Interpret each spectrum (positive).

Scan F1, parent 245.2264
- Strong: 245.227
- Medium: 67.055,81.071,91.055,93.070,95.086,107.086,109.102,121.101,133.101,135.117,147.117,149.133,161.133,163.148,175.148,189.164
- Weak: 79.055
Ion formula C18H29+; adduct and structure open. Possibly formed in the source. Confidence 1.00. It comes off at 5.8 min.
Peaks:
- 67.055 C5H7+
- 79.055 C6H7+
- 81.071 C6H9+
- 91.055 C7H7+
- 93.070 C7H9+
- 95.086 C7H11+
- 107.086 C8H11+
- 109.102 C8H13+
- 121.101 C9H13+
- 133.101 C10H13+
- 135.117 C10H15+
- 147.117 C11H15+ loss of C7H14
- 149.133 C11H17+ loss of C7H12
- 161.133 C12H17+ loss of C6H12
- 163.148 C12H19+ loss of C6H10
- 175.148 C13H19+ loss of C5H10
- 189.164 C14H21+ loss of C4H8
- 245.227 C18H29+ (precursor)

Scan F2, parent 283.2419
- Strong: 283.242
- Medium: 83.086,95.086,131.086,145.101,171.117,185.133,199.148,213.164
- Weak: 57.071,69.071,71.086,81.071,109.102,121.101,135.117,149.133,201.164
Ion formula C21H31+; adduct and structure open. Confidence 0.99. It comes off at 5.9 min.
Peaks:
- 57.071 C4H9+
- 69.071 C5H9+
- 71.086 C5H11+
- 81.071 C6H9+
- 83.086 C6H11+
- 95.086 C7H11+
- 109.102 C8H13+
- 121.101 C9H13+
- 131.086 C10H11+
- 135.117 C10H15+
- 145.101 C11H13+
- 149.133 C11H17+
- 171.117 C13H15+
- 185.133 C14H17+ loss of C7H14
- 199.148 C15H19+ loss of C6H12
- 201.164 C15H21+ loss of C6H10
- 213.164 C16H21+ loss of C5H10
- 283.242 C21H31+ (precursor)

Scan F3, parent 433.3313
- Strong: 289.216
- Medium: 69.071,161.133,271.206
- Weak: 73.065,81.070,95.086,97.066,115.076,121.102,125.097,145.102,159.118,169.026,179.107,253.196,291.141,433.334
Ion C27H45O4+, likely [M+H]+ of C27H44O4; structure open. Confidence 0.96. It comes off at 6.0 min.
Candidates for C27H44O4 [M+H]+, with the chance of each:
- Gitogenin, CC1CCC2(OC1)OC1CC3C4CCC5CC(O)C(O)CC5(C)C4CCC3(C)C1C2C: 0.30
- CC1CCC2(OC1)OC1CC3C4CCC5C(O)C(O)CCC5(C)C4CCC3(C)C1C2C: 0.13
- 5beta-spirostan-1beta,3alpha-diol, CC1CCC2(OC1)OC1CC3C4CCC5CC(O)CC(O)C5(C)C4CCC3(C)C1C2C: 0.08
- Chlorogenin, CC1CCC2(OC1)OC1CC3C4CC(O)C5CC(O)CCC5(C)C4CCC3(C)C1C2C: 0.05
- CC1CCC2(OC1)OC1CC3C4CCC5CCC(O)C(O)C5(C)C4CCC3(C)C1C2C: 0.04
- not listed: 0.40
Peaks:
- 69.071 C5H9+
- 73.065 C4H9O+
- 95.086 C7H11+
- 161.133 C12H17+
- 179.107 C11H15O2+
- 271.206 C19H27O+
- 289.216 C19H29O2+
- 433.334 C27H45O4+ (precursor)

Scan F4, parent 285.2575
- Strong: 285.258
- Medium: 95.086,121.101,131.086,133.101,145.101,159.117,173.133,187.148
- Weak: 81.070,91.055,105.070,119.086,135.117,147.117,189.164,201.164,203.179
Ion formula C21H33+; adduct and structure open. Confidence 1.00. It comes off at 6.0 min.
Peaks:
- 81.070 C6H9+
- 91.055 C7H7+
- 95.086 C7H11+
- 105.070 C8H9+
- 119.086 C9H11+
- 121.101 C9H13+
- 131.086 C10H11+
- 133.101 C10H13+
- 135.117 C10H15+
- 145.101 C11H13+
- 147.117 C11H15+
- 159.117 C12H15+
- 173.133 C13H17+
- 187.148 C14H19+ loss of C7H14
- 189.164 C14H21+ loss of C7H12
- 201.164 C15H21+ loss of C6H12
- 203.179 C15H23+ loss of C6H10
- 285.258 C21H33+ (precursor)

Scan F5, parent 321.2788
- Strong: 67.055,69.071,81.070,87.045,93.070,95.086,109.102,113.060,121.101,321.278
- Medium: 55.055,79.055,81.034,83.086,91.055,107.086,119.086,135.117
Ion formula C21H37O2+; adduct and structure open. Confidence 1.00. It comes off at 6.1 min.
Peaks:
- 55.055 C4H7+
- 67.055 C5H7+
- 69.071 C5H9+
- 79.055 C6H7+
- 81.034 C5H5O+
- 81.070 C6H9+
- 83.086 C6H11+
- 87.045 C4H7O2+
- 91.055 C7H7+
- 93.070 C7H9+
- 95.086 C7H11+
- 107.086 C8H11+
- 109.102 C8H13+
- 113.060 C6H9O2+
- 119.086 C9H11+
- 121.101 C9H13+
- 135.117 C10H15+
- 321.278 C21H37O2+ (precursor)

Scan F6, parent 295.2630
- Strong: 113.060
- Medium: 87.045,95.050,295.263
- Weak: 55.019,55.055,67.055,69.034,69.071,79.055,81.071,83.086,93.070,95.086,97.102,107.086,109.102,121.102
Ion formula C19H35O2+; adduct and structure open. Confidence 0.99. It comes off at 6.1 min.
Peaks:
- 67.055 C5H7+
- 81.071 C6H9+
- 83.086 C6H11+
- 87.045 C4H7O2+
- 95.050 C6H7O+
- 95.086 C7H11+
- 113.060 C6H9O2+
- 295.263 C19H35O2+ (precursor)

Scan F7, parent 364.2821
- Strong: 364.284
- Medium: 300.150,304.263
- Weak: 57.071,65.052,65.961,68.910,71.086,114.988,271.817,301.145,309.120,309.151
No annotation. It comes off at 6.2 min.

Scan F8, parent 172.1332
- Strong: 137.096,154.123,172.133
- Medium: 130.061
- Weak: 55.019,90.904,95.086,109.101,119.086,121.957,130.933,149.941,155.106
Neutral formula C9H17NO2 ([M+H]+); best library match gabapentin, SMILES NCC1(CC(=O)O)CCCCC1. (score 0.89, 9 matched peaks). It comes off at 6.2 min.
Peaks:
- 55.019 C3H3O+
- 95.086 C7H11+ loss of C2H7NO2
- 109.101 C8H13+ loss of CH5NO2
- 119.086 C9H11+ loss of 2 H2O + NH3
- 137.096 C9H13O+ loss of H2O + NH3
- 154.123 C9H16NO+ loss of H2O
- 155.106 C9H15O2+ loss of NH3
- 172.133 C9H18NO2+ (precursor)

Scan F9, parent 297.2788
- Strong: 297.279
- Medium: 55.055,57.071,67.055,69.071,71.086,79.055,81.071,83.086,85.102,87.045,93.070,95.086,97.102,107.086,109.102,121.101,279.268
Ion formula C19H37O2+; adduct and structure open. Confidence 1.00. It comes off at 6.3 min.
Peaks:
- 55.055 C4H7+
- 57.071 C4H9+
- 67.055 C5H7+
- 69.071 C5H9+
- 71.086 C5H11+
- 79.055 C6H7+
- 81.071 C6H9+
- 83.086 C6H11+
- 85.102 C6H13+
- 87.045 C4H7O2+
- 93.070 C7H9+
- 95.086 C7H11+
- 97.102 C7H13+
- 107.086 C8H11+
- 109.102 C8H13+
- 121.101 C9H13+
- 279.268 C19H35O+ loss of H2O
- 297.279 C19H37O2+ (precursor)

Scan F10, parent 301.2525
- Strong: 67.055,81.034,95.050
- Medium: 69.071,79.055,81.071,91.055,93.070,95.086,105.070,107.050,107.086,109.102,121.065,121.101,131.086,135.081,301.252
Ion formula C21H33O+; adduct and structure open. Confidence 0.99. It comes off at 6.3 min.
Candidates, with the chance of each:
- 2-[(1E,8Z,11Z)-heptadeca-1,8,11-trienyl]furan, CCCCCC=CCC=CCCCCCC=Cc1ccco1 as [M+H]+: 0.44
- 1,4-Epoxy-16-hydroxyheneicos-1,3,12,14-tetraene, CCCCCC(O)C=CC=CCCCCCCCc1ccco1 as [M+H-H2O]+: 0.09
- not listed: 0.47
Peaks:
- 67.055 C5H7+
- 69.071 C5H9+
- 79.055 C6H7+
- 81.034 C5H5O+
- 81.071 C6H9+
- 91.055 C7H7+
- 93.070 C7H9+
- 95.050 C6H7O+
- 95.086 C7H11+
- 105.070 C8H9+
- 107.050 C7H7O+
- 107.086 C8H11+
- 109.102 C8H13+
- 121.065 C8H9O+
- 121.101 C9H13+
- 131.086 C10H11+
- 135.081 C9H11O+
- 301.252 C21H33O+ (precursor)

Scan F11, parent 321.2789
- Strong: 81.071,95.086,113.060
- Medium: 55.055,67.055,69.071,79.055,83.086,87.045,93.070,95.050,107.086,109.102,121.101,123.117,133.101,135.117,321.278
Ion formula C21H37O2+; adduct and structure open. Confidence 1.00. It comes off at 6.3 min.
Peaks:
- 55.055 C4H7+
- 67.055 C5H7+
- 69.071 C5H9+
- 79.055 C6H7+
- 81.071 C6H9+
- 83.086 C6H11+
- 87.045 C4H7O2+
- 93.070 C7H9+
- 95.050 C6H7O+
- 95.086 C7H11+
- 107.086 C8H11+
- 109.102 C8H13+
- 113.060 C6H9O2+
- 121.101 C9H13+
- 123.117 C9H15+
- 133.101 C10H13+
- 135.117 C10H15+
- 321.278 C21H37O2+ (precursor)

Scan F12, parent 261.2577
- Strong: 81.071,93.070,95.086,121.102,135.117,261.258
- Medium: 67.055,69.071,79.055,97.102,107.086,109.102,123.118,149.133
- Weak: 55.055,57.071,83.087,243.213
Ion formula C19H33+; adduct and structure open. Confidence 1.00. It comes off at 6.3 min.
Peaks:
- 55.055 C4H7+
- 57.071 C4H9+
- 67.055 C5H7+
- 69.071 C5H9+
- 79.055 C6H7+
- 81.071 C6H9+
- 83.087 C6H11+
- 93.070 C7H9+
- 95.086 C7H11+
- 97.102 C7H13+
- 107.086 C8H11+
- 109.102 C8H13+
- 121.102 C9H13+
- 123.118 C9H15+
- 135.117 C10H15+
- 149.133 C11H17+
- 261.258 C19H33+ (precursor)

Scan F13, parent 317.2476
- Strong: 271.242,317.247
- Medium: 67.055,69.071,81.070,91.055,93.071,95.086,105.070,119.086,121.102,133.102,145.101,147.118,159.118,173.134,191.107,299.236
Ion formula C21H33O2+; adduct and structure open. Confidence 1.00. It comes off at 6.5 min.
Peaks:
- 67.055 C5H7+
- 69.071 C5H9+
- 81.070 C6H9+
- 91.055 C7H7+
- 93.071 C7H9+
- 95.086 C7H11+
- 105.070 C8H9+
- 119.086 C9H11+
- 121.102 C9H13+
- 133.102 C10H13+
- 145.101 C11H13+
- 147.118 C11H15+
- 159.118 C12H15+
- 173.134 C13H17+
- 191.107 C12H15O2+
- 271.242 C20H31+ loss of CH2O2
- 299.236 C21H31O+ loss of H2O
- 317.247 C21H33O2+ (precursor)

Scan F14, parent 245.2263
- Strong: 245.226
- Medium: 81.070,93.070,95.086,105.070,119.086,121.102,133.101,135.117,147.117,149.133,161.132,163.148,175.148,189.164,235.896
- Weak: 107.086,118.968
Ion formula C18H29+; adduct and structure open. Confidence 1.00. It comes off at 6.5 min.
Peaks:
- 81.070 C6H9+
- 93.070 C7H9+
- 95.086 C7H11+
- 105.070 C8H9+
- 107.086 C8H11+
- 119.086 C9H11+
- 121.102 C9H13+
- 133.101 C10H13+
- 135.117 C10H15+
- 147.117 C11H15+ loss of C7H14
- 149.133 C11H17+ loss of C7H12
- 161.132 C12H17+ loss of C6H12
- 163.148 C12H19+ loss of C6H10
- 175.148 C13H19+ loss of C5H10
- 189.164 C14H21+ loss of C4H8
- 245.226 C18H29+ (precursor)

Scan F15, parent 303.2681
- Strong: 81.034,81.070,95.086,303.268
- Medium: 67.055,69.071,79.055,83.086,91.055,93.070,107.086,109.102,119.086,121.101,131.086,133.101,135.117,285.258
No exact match. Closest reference: FA 20:3 ([M+H-H2O]+ 289.2526), shifted by +14.0157 (+CH2). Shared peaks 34, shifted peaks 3. That gives C21H35O+. Reads as one more CH2 (methylated form or homolog). The formula is firmer than the structure. It comes off at 6.5 min.
Peaks:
- 67.055 C5H7+
- 69.071 C5H9+
- 79.055 C6H7+
- 81.070 C6H9+
- 83.086 C6H11+
- 91.055 C7H7+
- 93.070 C7H9+
- 95.086 C7H11+
- 107.086 C8H11+
- 109.102 C8H13+
- 119.086 C9H11+
- 121.101 C9H13+
- 131.086 C10H11+
- 133.101 C10H13+
- 135.117 C10H15+
- 285.258 C21H33+ loss of H2O
- 303.268 C21H35O+ (precursor)

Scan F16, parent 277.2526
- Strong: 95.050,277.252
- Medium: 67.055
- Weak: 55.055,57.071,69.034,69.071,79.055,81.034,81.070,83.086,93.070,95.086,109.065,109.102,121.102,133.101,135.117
Ion formula C19H33O+; adduct and structure open. Confidence 1.00. It comes off at 6.7 min.
Candidates, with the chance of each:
- 1-(furan-2-yl)pentadecan-1-ol, CCCCCCCCCCCCCCC(O)c1ccco1 as [M+H-H2O]+: 0.08
- 2-[(E)-pentadec-1-enyl]furan, CCCCCCCCCCCCCC=Cc1ccco1 as [M+H]+: 0.06
- not listed: 0.86
Peaks:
- 55.055 C4H7+
- 67.055 C5H7+
- 81.034 C5H5O+
- 81.070 C6H9+
- 93.070 C7H9+
- 95.050 C6H7O+
- 95.086 C7H11+
- 277.252 C19H33O+ (precursor)

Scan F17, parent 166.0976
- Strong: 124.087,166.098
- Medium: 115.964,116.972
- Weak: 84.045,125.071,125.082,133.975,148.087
Ion C8H12N3O+, likely [M+H]+ of C8H11N3O; structure open. Confidence 0.93. It comes off at 7.0 min.
Peaks:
- 84.045 C4H6NO+ loss of C4H6N2
- 124.087 C6H10N3+ loss of C2H2O
- 125.071 C6H9N2O+ loss of C2H3N
- 166.098 C8H12N3O+ (precursor)

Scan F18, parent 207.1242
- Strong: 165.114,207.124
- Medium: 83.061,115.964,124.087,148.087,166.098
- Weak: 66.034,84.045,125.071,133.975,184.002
Ion formula C10H15N4O+; adduct and structure open. Confidence 0.95. It comes off at 7.5 min.
Peaks:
- 83.061 C4H7N2+
- 84.045 C4H6NO+
- 124.087 C6H10N3+ loss of C4H5NO
- 148.087 C8H10N3+ loss of C2H5NO
- 165.114 C8H13N4+ loss of C2H2O
- 166.098 C8H12N3O+ loss of C2H3N
- 207.124 C10H15N4O+ (precursor)

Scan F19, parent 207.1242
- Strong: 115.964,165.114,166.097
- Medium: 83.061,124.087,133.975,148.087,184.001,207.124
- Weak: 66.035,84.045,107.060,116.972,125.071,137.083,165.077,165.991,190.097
Ion formula C10H15N4O+; adduct and structure open. Confidence 0.95. It comes off at 7.8 min.
Peaks:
- 83.061 C4H7N2+
- 84.045 C4H6NO+
- 124.087 C6H10N3+ loss of C4H5NO
- 137.083 C6H9N4+ loss of C4H6O
- 148.087 C8H10N3+ loss of C2H5NO
- 165.114 C8H13N4+ loss of C2H2O
- 166.097 C8H12N3O+ loss of C2H3N
- 207.124 C10H15N4O+ (precursor)

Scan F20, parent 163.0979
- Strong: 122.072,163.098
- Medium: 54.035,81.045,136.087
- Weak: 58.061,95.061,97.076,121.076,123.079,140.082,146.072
Ion formula C8H11N4+; adduct and structure open. Confidence 1.00. It comes off at 7.9 min.
Peaks:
- 54.035 C3H4N+
- 81.045 C4H5N2+ loss of C4H6N2
- 95.061 C5H7N2+ loss of C3H4N2
- 97.076 C5H9N2+ loss of C3H2N2
- 121.076 C7H9N2+ loss of CH2N2
- 122.072 C6H8N3+ loss of C2H3N
- 136.087 C7H10N3+ loss of HCN
- 146.072 C8H8N3+ loss of NH3
- 163.098 C8H11N4+ (precursor)

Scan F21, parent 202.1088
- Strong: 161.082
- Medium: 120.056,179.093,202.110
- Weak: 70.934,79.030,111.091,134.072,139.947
Ion formula C10H12N5+; adduct and structure open. Confidence 0.99. It comes off at 8.0 min.
Peaks:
- 120.056 C6H6N3+ loss of C4H6N2
- 161.082 C8H9N4+ loss of C2H3N
- 202.110 C10H12N5+ (precursor)

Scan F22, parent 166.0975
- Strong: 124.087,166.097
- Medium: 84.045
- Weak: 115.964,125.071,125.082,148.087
Ion C8H12N3O+, likely [M+H]+ of C8H11N3O; structure open. Confidence 0.98. It comes off at 8.0 min.
Candidates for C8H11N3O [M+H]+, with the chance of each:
- N-(4,6-dimethylpyrimidin-2-yl)acetamide, CC(=O)Nc1nc(C)cc(C)n1: 0.05
- N-(2,5-dimethylpyrimidin-4-yl)acetamide, CC(=O)Nc1nc(C)ncc1C (in silico): 0.05
- not listed: 0.90
Peaks:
- 84.045 C4H6NO+ loss of C4H6N2
- 124.087 C6H10N3+ loss of C2H2O
- 125.071 C6H9N2O+ loss of C2H3N
- 166.097 C8H12N3O+ (precursor)

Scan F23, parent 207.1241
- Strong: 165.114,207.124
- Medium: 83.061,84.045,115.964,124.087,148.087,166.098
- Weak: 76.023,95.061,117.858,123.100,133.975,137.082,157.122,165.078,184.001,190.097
Ion formula C10H15N4O+; adduct and structure open. Confidence 0.95. It comes off at 8.0 min.
Peaks:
- 83.061 C4H7N2+
- 84.045 C4H6NO+
- 124.087 C6H10N3+ loss of C4H5NO
- 137.082 C6H9N4+ loss of C4H6O
- 148.087 C8H10N3+ loss of C2H5NO
- 165.114 C8H13N4+ loss of C2H2O
- 166.098 C8H12N3O+ loss of C2H3N
- 190.097 C10H12N3O+ loss of NH3
- 207.124 C10H15N4O+ (precursor)

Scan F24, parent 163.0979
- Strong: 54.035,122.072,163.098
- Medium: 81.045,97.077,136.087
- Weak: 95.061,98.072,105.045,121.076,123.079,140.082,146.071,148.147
Ion formula C8H11N4+; adduct and structure open. Confidence 1.00. It comes off at 8.1 min.
Peaks:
- 54.035 C3H4N+
- 81.045 C4H5N2+ loss of C4H6N2
- 95.061 C5H7N2+ loss of C3H4N2
- 97.077 C5H9N2+ loss of C3H2N2
- 121.076 C7H9N2+ loss of CH2N2
- 122.072 C6H8N3+ loss of C2H3N
- 136.087 C7H10N3+ loss of HCN
- 146.071 C8H8N3+ loss of NH3
- 163.098 C8H11N4+ (precursor)

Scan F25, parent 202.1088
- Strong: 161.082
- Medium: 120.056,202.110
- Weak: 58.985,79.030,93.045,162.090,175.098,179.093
Ion formula C10H12N5+; adduct and structure open. Confidence 1.00. It comes off at 8.2 min.
Peaks:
- 79.030 C4H3N2+
- 93.045 C5H5N2+
- 120.056 C6H6N3+ loss of C4H6N2
- 161.082 C8H9N4+ loss of C2H3N
- 175.098 C9H11N4+ loss of HCN
- 202.110 C10H12N5+ (precursor)

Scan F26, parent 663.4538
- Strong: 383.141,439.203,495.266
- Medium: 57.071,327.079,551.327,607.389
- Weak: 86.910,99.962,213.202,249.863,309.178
Not annotated. It comes off at 8.4 min.

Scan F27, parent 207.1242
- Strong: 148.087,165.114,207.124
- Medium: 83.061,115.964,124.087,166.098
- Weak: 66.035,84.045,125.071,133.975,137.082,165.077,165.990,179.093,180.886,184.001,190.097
Ion formula C10H15N4O+; adduct and structure open. Confidence 0.95. It comes off at 8.5 min.
Peaks:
- 66.035 C4H4N+
- 83.061 C4H7N2+
- 84.045 C4H6NO+
- 124.087 C6H10N3+ loss of C4H5NO
- 137.082 C6H9N4+ loss of C4H6O
- 148.087 C8H10N3+ loss of C2H5NO
- 165.114 C8H13N4+ loss of C2H2O
- 166.098 C8H12N3O+ loss of C2H3N
- 190.097 C10H12N3O+ loss of NH3
- 207.124 C10H15N4O+ (precursor)

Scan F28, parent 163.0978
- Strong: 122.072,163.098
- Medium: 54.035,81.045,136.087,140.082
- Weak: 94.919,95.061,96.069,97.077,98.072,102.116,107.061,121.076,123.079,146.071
Ion formula C8H11N4+; adduct and structure open. Confidence 1.00. It comes off at 8.7 min.
Peaks:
- 54.035 C3H4N+
- 81.045 C4H5N2+ loss of C4H6N2
- 95.061 C5H7N2+ loss of C3H4N2
- 97.077 C5H9N2+ loss of C3H2N2
- 121.076 C7H9N2+ loss of CH2N2
- 122.072 C6H8N3+ loss of C2H3N
- 136.087 C7H10N3+ loss of HCN
- 163.098 C8H11N4+ (precursor)

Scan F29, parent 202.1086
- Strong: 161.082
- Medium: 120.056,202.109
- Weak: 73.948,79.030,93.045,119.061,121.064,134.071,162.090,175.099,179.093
Ion formula C10H12N5+; adduct and structure open. Confidence 1.00. It comes off at 8.7 min.
Peaks:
- 120.056 C6H6N3+ loss of C4H6N2
- 134.071 C7H8N3+ loss of C3H4N2
- 161.082 C8H9N4+ loss of C2H3N
- 175.099 C9H11N4+ loss of HCN
- 202.109 C10H12N5+ (precursor)

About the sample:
Source: Homo sapiens
MS platform: Q Exactive
Method: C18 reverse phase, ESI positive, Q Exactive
Extract: methanol-water (1:1)
Treatment: anti-inflammatory diet
Time: visit T3
Clinical group: rheumatoid arthritis
Material: feces
Study: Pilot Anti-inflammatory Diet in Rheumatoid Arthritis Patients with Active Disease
Tags: rheumatoid arthritis, diet
Accession: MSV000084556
